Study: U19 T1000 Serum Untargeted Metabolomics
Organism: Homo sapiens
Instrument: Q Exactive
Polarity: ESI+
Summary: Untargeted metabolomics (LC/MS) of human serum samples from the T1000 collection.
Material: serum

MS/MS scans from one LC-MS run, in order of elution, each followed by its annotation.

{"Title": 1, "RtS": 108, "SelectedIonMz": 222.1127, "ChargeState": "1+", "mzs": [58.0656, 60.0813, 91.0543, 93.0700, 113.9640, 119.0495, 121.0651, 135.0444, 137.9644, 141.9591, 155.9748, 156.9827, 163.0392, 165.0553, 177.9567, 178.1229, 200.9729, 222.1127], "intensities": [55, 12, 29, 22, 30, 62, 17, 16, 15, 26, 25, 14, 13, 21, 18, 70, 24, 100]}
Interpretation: Fragments: 178.1229 C11H16NO+, 119.0495 C8H7O+, 58.0656 C3H8N+. Ion formula C12H16NO3+; adduct and structure open.

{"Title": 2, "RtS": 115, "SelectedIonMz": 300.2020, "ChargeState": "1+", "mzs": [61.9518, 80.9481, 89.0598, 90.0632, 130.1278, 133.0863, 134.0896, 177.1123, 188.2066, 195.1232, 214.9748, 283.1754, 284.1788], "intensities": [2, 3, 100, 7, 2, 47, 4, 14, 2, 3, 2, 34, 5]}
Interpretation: Fragments: 283.1754 C12H27O7+, 133.0863 C6H13O3+, 89.0598 C4H9O2+. C12H26O7, seen as [M+NH4]+; assigned to Hexaethylene glycol, OCCOCCOCCOCCOCCOCCO. Likely class: Organooxygen compounds.
Ranked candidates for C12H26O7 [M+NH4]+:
  Hexaethylene glycol, OCCOCCOCCOCCOCCOCCO (0.93)
  not listed (0.07)

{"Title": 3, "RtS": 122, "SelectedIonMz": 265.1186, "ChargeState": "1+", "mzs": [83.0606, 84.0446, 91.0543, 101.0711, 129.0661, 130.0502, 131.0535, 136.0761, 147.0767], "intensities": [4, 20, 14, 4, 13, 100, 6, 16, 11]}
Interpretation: Marker ions: 91.0543 benzyl/tropylium. C13H16N2O4, seen as [M+H]+. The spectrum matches Phenylacetylglutamine, N=C(O)CCC(N=C(O)Cc1ccccc1)C(=O)O (MSI level 2). Belongs to Carboxylic acids and derivatives.

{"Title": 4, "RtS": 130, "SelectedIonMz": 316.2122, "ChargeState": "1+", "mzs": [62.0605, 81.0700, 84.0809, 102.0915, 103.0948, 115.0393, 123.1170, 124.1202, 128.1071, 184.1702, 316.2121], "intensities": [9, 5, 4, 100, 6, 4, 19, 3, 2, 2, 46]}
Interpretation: Main product ions: 123.1170 C9H15+, 102.0915 C5H12NO+, 81.0700 C6H9+, 62.0605 C2H8NO+. Ion C16H30NO5+, likely [M+H]+ of C16H29NO5; structure open. Likely class: Fatty Acyls.
Ranked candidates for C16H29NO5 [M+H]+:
  COC(=O)CCC(=O)OCCN1C(C)(C)CC(O)CC1(C)C (0.11)
  CC1(C)CC(OC(=O)CCCC(=O)O)CC(C)(C)N1CCO (in silico) (0.03)
  COC(=O)CCC(=O)OC1CC(C)(C)N(CCO)C(C)(C)C1 (in silico) (0.03)
  not listed (0.83)

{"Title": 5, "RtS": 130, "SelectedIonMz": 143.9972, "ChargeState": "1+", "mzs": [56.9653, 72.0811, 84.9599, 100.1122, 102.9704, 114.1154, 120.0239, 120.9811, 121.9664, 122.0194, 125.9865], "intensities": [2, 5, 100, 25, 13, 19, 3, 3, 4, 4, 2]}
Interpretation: Unassigned.

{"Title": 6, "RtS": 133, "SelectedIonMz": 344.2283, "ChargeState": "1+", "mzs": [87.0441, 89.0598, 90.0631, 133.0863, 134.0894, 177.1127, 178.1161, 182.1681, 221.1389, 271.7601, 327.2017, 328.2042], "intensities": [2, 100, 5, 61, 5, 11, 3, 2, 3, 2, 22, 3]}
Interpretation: Fragment formulas: 327.2017 C14H31O8+, 177.1127 C8H17O4+, 133.0863 C6H13O3+, 89.0598 C4H9O2+. C14H30O8, seen as [M+NH4]+; assigned to heptaethylene glycol, OCCOCCOCCOCCOCCOCCOCCO. Likely class: Organooxygen compounds.
Ranked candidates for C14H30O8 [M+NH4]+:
  heptaethylene glycol, OCCOCCOCCOCCOCCOCCOCCO (0.96)
  not listed (0.04)

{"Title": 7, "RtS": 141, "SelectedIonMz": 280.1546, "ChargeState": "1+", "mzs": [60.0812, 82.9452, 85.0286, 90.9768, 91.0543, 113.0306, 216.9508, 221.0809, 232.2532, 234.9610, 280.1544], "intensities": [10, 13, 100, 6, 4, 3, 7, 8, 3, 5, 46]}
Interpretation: Peaks explained: 221.0809 C12H13O4+, 91.0543 C7H7+, 85.0286 C4H5O2+, 60.0812 C3H10N+. Ion formula C15H22NO4+; adduct and structure open. Likely class: Fatty Acyls.

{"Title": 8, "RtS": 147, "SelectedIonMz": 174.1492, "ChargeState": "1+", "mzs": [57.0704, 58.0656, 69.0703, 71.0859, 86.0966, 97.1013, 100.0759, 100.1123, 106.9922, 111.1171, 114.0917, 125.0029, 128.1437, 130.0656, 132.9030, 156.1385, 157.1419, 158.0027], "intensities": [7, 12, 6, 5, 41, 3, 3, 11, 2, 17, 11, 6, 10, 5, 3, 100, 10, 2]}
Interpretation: Fragment formulas: 156.1385 C9H18NO+, 111.1171 C8H15+, 86.0966 C5H12N+. Ion C9H20NO2+, likely [M+H]+ of C9H19NO2; structure open.

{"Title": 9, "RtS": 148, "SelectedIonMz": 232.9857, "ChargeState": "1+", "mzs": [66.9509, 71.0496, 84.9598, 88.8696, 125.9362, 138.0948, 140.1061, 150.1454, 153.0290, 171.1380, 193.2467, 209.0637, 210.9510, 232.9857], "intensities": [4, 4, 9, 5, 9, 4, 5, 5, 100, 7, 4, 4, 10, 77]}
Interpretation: Unknown.

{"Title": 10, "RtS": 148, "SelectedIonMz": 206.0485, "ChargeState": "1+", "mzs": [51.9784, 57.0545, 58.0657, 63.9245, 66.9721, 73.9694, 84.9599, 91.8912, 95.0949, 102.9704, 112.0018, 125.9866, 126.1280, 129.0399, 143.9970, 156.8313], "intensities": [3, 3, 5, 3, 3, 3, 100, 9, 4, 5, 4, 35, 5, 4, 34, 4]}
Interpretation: No confident match or formula.

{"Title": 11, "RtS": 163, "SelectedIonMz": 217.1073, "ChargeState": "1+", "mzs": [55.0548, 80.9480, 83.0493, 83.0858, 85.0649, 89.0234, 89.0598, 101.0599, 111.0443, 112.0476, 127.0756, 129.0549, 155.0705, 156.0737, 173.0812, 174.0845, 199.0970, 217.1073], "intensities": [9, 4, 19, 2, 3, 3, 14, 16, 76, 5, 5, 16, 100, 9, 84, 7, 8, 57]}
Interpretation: Assigned ions: 173.0812 C8H13O4+, 155.0705 C8H11O3+, 129.0549 C6H9O3+, 111.0443 C6H7O2+, 101.0599 C5H9O2+, 83.0493 C5H7O+. Ion formula C10H17O5+; adduct and structure open.

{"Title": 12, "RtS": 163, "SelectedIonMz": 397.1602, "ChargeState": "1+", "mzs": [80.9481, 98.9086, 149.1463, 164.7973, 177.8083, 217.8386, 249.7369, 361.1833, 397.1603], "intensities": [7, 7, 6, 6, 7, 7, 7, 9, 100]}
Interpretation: Unassigned.

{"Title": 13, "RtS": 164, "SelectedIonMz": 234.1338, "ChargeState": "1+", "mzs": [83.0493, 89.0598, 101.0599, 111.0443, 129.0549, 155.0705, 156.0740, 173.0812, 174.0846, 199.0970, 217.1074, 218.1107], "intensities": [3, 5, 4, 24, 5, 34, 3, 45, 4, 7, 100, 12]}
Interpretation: Fragments: 217.1074 C10H17O5+, 173.0812 C8H13O4+. Ion formula C10H20NO5+; adduct and structure open.

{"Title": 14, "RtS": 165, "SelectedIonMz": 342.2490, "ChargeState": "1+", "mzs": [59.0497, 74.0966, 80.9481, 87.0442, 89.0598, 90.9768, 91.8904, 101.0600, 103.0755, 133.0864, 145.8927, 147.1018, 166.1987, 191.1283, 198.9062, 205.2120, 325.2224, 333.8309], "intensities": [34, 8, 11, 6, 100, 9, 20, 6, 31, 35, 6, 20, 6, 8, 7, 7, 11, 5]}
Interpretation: Main product ions: 133.0864 C6H13O3+, 103.0755 C5H11O2+, 89.0598 C4H9O2+, 59.0497 C3H7O+. Ion C15H36NO7+, likely [M+NH4]+ of C15H32O7; structure open. Likely class: Organooxygen compounds.
Ranked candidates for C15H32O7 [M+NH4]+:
  CCOCCOCCOCCOCCOCCOCCOC (0.11)
  COCCOCCCOCCOCCOCCOCCOC (in silico) (0.08)
  OCCCOCCCOCCCOCCOCCOCCO (in silico) (0.03)
  not listed (0.78)

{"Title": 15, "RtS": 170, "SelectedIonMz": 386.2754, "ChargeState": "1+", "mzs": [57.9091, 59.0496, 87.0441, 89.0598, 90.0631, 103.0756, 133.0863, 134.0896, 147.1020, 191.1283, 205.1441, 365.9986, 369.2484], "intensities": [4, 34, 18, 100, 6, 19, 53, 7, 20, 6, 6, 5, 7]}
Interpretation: Main product ions: 133.0863 C6H13O3+, 89.0598 C4H9O2+, 59.0496 C3H7O+. Ion C17H40NO8+, likely [M+NH4]+ of C17H36O8; structure open. Likely class: Organooxygen compounds.

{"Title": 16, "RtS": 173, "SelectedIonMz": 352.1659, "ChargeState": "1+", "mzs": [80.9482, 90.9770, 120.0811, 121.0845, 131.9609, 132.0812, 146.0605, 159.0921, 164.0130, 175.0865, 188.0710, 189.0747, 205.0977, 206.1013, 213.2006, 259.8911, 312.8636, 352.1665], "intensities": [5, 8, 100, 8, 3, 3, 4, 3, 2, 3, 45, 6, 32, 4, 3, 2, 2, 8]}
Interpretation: Diagnostic: 120.0811 phenylalanine immonium. C20H21N3O3, seen as [M+H]+. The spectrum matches H-phe-trp-oh, NC(Cc1ccccc1)C(=O)NC(Cc1c[nH]c2ccccc12)C(=O)O (MSI level 2). Compound class: Organic acids and derivatives / Carboxylic acids and derivatives.

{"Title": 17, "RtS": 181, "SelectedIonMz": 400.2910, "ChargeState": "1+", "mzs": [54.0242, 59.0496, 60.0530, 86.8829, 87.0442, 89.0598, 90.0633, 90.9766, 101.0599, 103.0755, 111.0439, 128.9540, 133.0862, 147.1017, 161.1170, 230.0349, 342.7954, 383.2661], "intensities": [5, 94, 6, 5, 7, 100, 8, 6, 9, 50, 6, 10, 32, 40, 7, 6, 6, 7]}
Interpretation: Fragments: 89.0598 C4H9O2+, 59.0496 C3H7O+. Ion C18H42NO8+, likely [M+NH4]+ of C18H38O8; structure open. Likely class: Organooxygen compounds.

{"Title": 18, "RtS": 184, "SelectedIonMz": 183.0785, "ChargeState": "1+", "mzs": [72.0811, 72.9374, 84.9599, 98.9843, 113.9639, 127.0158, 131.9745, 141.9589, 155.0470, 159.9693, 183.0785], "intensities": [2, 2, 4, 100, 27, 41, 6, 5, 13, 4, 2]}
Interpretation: Fragment formulas: 155.0470 C4H12O4P+, 127.0158 C2H8O4P+, 98.9843 H4O4P+. C6H15O4P, seen as [M+H]+; assigned to Triethyl phosphate, CCOP(=O)(OCC)OCC. Likely class: Organic phosphoric acids and derivatives.
Ranked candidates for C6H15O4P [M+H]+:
  Triethyl phosphate, CCOP(=O)(OCC)OCC (0.97)
  not listed (0.03)

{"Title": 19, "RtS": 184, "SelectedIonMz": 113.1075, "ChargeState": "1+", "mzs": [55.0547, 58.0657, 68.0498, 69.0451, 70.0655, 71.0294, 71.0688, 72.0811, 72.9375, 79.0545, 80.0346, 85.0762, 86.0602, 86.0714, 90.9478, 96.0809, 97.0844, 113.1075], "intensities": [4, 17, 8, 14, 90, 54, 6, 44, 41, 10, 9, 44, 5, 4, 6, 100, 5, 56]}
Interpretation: Ion formula C6H13N2+; adduct and structure open.

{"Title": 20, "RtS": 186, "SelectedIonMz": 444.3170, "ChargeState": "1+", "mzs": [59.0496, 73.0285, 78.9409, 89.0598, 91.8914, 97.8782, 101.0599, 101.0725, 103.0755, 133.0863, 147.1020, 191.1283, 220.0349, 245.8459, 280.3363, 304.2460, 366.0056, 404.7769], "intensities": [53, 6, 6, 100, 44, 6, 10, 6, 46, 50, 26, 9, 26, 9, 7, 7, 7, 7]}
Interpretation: Main product ions: 133.0863 C6H13O3+, 103.0755 C5H11O2+, 89.0598 C4H9O2+, 59.0496 C3H7O+. Ion C20H46NO9+, likely [M+NH4]+ of C20H42O9; structure open. Likely class: Organooxygen compounds.

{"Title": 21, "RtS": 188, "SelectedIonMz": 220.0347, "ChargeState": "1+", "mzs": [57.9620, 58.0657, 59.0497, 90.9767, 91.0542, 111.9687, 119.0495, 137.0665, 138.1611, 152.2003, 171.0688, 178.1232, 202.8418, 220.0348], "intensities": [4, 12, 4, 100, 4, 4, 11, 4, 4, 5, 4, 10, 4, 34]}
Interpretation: Unassigned.

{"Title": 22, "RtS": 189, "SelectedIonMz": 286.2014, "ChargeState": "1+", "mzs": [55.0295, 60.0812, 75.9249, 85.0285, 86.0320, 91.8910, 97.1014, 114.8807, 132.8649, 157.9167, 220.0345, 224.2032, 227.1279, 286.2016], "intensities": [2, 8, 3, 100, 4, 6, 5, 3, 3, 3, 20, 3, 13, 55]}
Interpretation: Peaks explained: 227.1279 C12H19O4+, 97.1014 C7H13+, 85.0285 C4H5O2+, 60.0812 C3H10N+. acylcarnitine; CAR 8:1; C15H27NO4; [M+H]+.

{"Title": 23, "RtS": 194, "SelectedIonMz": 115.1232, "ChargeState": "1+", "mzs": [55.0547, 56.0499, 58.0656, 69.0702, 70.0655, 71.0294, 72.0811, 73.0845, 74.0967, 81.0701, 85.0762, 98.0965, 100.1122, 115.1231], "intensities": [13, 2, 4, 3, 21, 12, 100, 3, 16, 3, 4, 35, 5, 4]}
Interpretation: Main product ions: 98.0965 C6H12N+, 74.0967 C4H12N+, 72.0811 C4H10N+, 70.0655 C4H8N+, 55.0547 C4H7+. Ion C6H15N2+, likely [M+H]+ of C6H14N2; structure open.
Ranked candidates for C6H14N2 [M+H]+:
  2-(butylideneamino)ethanamine, CCCC=NCCN (0.11)
  2,3-dimethylpiperazine, CC1NCCNC1C (0.03)
  not listed (0.86)

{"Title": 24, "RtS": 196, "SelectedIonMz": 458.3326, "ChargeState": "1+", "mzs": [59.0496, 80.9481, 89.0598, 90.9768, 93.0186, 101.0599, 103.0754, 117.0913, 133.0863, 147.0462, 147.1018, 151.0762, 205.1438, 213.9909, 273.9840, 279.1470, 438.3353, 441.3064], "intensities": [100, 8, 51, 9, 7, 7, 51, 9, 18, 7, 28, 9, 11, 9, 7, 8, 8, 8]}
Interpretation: Main product ions: 89.0598 C4H9O2+, 59.0496 C3H7O+. Ion C21H48NO9+, likely [M+NH4]+ of C21H44O9; structure open. Likely class: Organooxygen compounds.
Ranked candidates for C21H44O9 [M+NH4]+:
  CCCCOCCOCCOCCOCCOCCOCCOCCOCCOC (0.17)
  not listed (0.83)

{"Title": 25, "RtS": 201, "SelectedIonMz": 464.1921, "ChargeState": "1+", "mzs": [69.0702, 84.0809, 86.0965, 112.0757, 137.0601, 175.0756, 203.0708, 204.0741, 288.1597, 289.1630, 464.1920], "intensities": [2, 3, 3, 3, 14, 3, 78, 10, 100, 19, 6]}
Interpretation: Fragments: 288.1597 C17H22NO3+, 203.0708 C12H11O3+, 137.0601 C8H9O2+. Ion C23H30NO9+, likely [M+H]+ of C23H29NO9; structure open. Likely class: Organooxygen compounds.
Ranked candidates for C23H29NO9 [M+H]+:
  COc1cc(C=CC=CC(=O)N2CCCCC2)ccc1OC1OC(C(=O)O)C(O)C(O)C1O (in silico) (0.21)
  COc1ccc(C=CC=CC(=O)N2CCCCC2)cc1OC1OC(C(=O)O)C(O)C(O)C1O (in silico) (0.03)
  not listed (0.76)

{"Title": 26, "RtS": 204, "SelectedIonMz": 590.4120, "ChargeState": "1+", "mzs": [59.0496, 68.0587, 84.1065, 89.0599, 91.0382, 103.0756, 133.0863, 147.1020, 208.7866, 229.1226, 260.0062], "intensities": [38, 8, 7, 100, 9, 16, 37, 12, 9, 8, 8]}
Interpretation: Ion C27H60NO12+, likely [M+NH4]+ of C27H56O12; structure open. Likely class: Organooxygen compounds.

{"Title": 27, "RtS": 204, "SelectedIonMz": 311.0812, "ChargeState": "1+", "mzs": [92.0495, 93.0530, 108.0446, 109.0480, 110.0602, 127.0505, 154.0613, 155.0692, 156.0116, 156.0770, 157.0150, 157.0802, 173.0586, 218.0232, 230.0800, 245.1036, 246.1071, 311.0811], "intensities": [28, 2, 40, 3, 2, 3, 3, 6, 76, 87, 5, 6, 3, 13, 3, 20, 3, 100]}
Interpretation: Fragments: 156.0770 C6H10N3O2+, 156.0116 C6H6NO2S+, 108.0446 C6H6NO+, 92.0495 C6H6N+. [M+H]+, C12H14N4O4S, c1(S(=O)(=O)Nc2cc(OC)nc(OC)n2)ccc(N)cc1, Sulfadimethoxine [level 2] Ambiguous: Sulfadoxine (COc1ncnc(NS(=O)(=O)c2ccc(N)cc2)c1OC) fits too. Belongs to Benzenoids / Benzene and substituted derivatives.

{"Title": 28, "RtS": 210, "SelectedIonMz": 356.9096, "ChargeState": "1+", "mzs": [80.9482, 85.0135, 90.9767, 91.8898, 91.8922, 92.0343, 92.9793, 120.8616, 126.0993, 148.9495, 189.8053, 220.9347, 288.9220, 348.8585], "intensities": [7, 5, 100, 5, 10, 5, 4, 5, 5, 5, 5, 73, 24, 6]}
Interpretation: No annotation.

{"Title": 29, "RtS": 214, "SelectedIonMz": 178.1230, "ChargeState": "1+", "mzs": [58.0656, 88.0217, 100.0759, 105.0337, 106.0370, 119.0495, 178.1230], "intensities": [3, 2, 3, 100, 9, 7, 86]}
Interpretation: Main product ions: 119.0495 C8H7O+, 105.0337 C7H5O+. Ion formula C11H16NO+; adduct and structure open.
